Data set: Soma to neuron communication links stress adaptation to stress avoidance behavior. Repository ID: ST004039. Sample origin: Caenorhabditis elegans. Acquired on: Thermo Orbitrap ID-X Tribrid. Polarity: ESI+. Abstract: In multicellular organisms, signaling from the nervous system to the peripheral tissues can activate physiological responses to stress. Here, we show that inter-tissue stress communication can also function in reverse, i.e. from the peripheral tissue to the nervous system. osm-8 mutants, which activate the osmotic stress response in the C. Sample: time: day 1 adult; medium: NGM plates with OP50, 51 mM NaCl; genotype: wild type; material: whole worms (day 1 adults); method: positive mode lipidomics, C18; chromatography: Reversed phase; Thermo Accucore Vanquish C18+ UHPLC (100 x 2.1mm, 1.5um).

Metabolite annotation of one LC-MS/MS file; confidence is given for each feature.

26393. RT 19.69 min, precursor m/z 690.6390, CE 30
(83.0854 699) C6H11+, (88.1119 599) C5H14N+, (95.0854 761) C7H11+, (97.1012 999) C7H13+,
(102.1276 821) C6H16N+, (111.1165 627) C8H15+, (123.1163 385) C9H15+, (125.1318 456) C9H17+,
(187.2215 352), (243.2110 487) C18H27+, (250.2547 586), (261.2225 781),
(264.2672 665) C18H34N+, (278.2841 735) C19H36N+, (279.2307 543) C18H31O2+, (419.2224 434)
Ion formula C44H84NO4+; adduct and structure open.

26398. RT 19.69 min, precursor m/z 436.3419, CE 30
(62.0658 69), (70.9226 86), (71.0856 162) C5H11+, (74.0964 138),
(88.1118 134), (149.0231 999) C8H5O3+, (167.0345 190) C8H7O4+, (179.0517 75),
(325.7841 81)
Ion C26H46NO4+, likely [M+NH4]+ of C26H42O4; structure open. Likely class: Benzene and substituted derivatives.

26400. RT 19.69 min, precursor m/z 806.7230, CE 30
(88.1119 999), (184.0735 211) C9H12O4+•, (217.9863 66), (230.9068 68),
(575.5057 238), (717.1508 62)
Ion formula C50H96NO6+; adduct and structure open. Likely class: Glycerolipids.
